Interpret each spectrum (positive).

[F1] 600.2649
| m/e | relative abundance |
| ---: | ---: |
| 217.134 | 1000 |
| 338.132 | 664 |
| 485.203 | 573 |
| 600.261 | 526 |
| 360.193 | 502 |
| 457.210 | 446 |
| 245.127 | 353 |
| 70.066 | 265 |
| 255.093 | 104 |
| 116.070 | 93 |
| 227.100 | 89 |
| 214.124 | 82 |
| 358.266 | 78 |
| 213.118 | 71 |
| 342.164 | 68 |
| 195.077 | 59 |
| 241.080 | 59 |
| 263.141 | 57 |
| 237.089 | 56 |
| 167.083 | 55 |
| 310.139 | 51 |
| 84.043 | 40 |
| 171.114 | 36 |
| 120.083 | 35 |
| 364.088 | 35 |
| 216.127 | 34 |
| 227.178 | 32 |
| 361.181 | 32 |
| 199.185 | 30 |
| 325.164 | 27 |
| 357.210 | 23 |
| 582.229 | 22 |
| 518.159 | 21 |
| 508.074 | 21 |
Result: Ion C29H38N5O9+, likely [M+H]+ of C29H37N5O9; structure open. (p = 0.96). Observed at 748 s.
Candidates for C29H37N5O9 [M+H]+, with the chance of each: O=C(O)CCC(NC(=O)C1CCC(=O)N1)C(=O)N1CCCC1C(=O)NC(Cc1ccccc1)C(=O)N1CCCC1C(=O)O (in silico) 0.13; none of these 0.87

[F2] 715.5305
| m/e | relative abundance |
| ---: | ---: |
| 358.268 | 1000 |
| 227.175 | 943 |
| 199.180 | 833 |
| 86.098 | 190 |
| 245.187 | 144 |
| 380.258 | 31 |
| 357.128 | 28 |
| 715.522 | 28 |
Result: Main product ions: 358.268 C18H36N3O4+, 227.175 C12H23N2O2+. Ion formula C36H71N6O8+; adduct and structure open. (p = 0.97). Observed at 749 s.

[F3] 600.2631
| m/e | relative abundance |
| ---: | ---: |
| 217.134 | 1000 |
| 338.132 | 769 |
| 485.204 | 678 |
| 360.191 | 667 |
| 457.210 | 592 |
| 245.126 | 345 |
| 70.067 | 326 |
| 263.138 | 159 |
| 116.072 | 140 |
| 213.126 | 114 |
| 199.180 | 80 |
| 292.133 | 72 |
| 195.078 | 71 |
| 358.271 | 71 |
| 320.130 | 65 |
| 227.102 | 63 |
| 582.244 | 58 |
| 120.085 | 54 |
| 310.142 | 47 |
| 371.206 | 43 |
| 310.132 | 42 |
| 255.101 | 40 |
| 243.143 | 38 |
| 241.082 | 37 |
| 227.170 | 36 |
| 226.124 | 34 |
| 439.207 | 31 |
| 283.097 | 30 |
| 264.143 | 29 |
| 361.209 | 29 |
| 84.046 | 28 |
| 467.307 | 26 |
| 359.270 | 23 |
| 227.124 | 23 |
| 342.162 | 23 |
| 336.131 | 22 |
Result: Fragments: 485.204 C24H29N4O7+, 338.132 C10H20N5O8+, 217.134 C13H17N2O+. Ion C29H38N5O9+, likely [M+H]+ of C29H37N5O9; structure open. (p = 0.97). Observed at 750 s.
Candidates for C29H37N5O9 [M+H]+, with the chance of each: O=C(O)CCC(NC(=O)C1CCC(=O)N1)C(=O)N1CCCC1C(=O)NC(Cc1ccccc1)C(=O)N1CCCC1C(=O)O (in silico) 0.13; none of these 0.87

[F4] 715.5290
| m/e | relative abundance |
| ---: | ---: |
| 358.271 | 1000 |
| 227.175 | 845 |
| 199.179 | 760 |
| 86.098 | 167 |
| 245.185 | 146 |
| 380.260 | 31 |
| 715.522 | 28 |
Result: Ion formula C36H71N6O8+; adduct and structure open. (p = 0.97). Observed at 750 s.

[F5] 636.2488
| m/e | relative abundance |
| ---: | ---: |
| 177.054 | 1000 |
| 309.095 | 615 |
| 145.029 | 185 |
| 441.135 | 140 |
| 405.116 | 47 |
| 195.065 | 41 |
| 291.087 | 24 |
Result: Ion C27H42NO16+, likely [M+NH4]+ of C27H38O16; structure open. (p = 0.98). Observed at 757 s.

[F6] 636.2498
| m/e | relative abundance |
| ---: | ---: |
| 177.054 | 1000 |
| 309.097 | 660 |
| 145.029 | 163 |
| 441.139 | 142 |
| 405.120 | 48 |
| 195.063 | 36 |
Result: Ion C27H42NO16+, likely [M+NH4]+ of C27H38O16; structure open. (p = 0.98). Observed at 758 s.

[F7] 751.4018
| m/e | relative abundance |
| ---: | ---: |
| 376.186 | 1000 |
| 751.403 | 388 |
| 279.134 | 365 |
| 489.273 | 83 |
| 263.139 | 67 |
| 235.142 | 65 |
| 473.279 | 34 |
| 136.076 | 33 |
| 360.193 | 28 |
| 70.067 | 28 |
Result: Fragments: 376.186 C19H26N3O5+, 263.139 C14H19N2O3+. Ion C39H55N6O9+, likely [M+H]+ of C39H54N6O9; structure open. Likely class: Polypeptides. (p = 0.96). Observed at 758 s.
Candidates for C39H54N6O9 [M+H]+, with the chance of each: CCC(C)C(NC(=O)C(NC(=O)C(N)Cc1ccc(O)cc1)C(C)C)C(=O)N1CCCC1C(=O)N1CCCC1C(=O)NC(Cc1ccc(O)cc1)C(=O)O (in silico) 0.07; CC(C)CC(NC(=O)C(NC(=O)C(N)Cc1ccc(O)cc1)C(C)C)C(=O)N1CCCC1C(=O)N1CCCC1C(=O)NC(Cc1ccc(O)cc1)C(=O)O (in silico) 0.06; none of these 0.87

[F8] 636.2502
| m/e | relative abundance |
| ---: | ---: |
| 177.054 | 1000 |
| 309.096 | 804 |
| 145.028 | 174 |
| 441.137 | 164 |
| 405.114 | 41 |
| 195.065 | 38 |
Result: Ion C27H42NO16+, likely [M+NH4]+ of C27H38O16; structure open. (p = 0.98). Observed at 759 s.

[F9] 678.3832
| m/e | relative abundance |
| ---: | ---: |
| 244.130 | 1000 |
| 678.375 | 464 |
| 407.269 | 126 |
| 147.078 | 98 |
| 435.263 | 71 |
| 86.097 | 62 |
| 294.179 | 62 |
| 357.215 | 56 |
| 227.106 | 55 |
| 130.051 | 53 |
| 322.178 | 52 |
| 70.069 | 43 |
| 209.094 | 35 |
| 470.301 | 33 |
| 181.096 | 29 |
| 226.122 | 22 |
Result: Peaks explained: 407.269 C26H35N2O2+, 86.097 C5H12N+. Ion C32H52N7O9+, likely [M+H]+ of C32H51N7O9; structure open. Likely class: Polypeptides. (p = 0.98). Observed at 759 s.

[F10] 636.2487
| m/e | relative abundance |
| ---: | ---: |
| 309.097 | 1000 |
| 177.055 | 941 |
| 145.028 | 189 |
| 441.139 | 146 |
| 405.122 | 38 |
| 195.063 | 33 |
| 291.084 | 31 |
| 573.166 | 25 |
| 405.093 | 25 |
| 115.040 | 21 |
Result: Peaks explained: 441.139 C20H25O11+, 309.097 C15H17O7+, 177.055 C10H9O3+, 145.028 C9H5O2+. Ion C27H42NO16+, likely [M+NH4]+ of C27H38O16; structure open. Likely class: Cinnamic acids and derivatives. (p = 0.98). Observed at 760 s.

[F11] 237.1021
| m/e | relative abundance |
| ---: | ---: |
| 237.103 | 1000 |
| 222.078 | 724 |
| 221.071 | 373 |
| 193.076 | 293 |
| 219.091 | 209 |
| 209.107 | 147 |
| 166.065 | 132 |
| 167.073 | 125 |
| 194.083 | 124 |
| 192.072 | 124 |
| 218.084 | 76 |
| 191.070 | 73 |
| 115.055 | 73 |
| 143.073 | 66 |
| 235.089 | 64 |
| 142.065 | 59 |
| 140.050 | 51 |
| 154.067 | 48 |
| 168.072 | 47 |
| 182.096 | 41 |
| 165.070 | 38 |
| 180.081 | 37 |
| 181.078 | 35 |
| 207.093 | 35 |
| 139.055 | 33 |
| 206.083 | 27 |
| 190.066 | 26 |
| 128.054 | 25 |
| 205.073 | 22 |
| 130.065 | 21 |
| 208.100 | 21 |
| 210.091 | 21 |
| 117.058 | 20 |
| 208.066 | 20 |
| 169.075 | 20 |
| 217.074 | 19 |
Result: Assigned ions: 221.071 C14H9N2O+, 219.091 C15H11N2+, 193.076 C13H9N2+. Ion formula C15H13N2O+; adduct and structure open. (p = 1.00). Observed at 761 s.

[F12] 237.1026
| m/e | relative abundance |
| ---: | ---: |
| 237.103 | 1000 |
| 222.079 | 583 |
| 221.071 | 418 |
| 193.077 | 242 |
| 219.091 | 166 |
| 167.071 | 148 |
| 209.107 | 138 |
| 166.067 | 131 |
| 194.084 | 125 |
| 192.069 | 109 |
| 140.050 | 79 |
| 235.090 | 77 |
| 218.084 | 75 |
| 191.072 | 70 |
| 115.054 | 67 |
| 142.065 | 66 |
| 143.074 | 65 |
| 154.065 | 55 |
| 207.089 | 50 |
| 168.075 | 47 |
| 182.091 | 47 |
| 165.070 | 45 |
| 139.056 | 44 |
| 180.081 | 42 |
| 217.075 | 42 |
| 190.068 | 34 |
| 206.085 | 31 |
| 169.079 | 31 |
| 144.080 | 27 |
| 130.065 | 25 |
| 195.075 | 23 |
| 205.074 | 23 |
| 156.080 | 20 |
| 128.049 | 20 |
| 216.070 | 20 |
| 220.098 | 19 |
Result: Fragment formulas: 221.071 C14H9N2O+, 219.091 C15H11N2+, 209.107 C14H13N2+, 193.077 C13H9N2+. Ion formula C15H13N2O+; adduct and structure open. (p = 1.00). Observed at 762 s.

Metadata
Source given for the study: vinegar
Acquired on: Agilent 5977B,  TripleTOF5600
This injection: material: commercial vinegar
Dataset: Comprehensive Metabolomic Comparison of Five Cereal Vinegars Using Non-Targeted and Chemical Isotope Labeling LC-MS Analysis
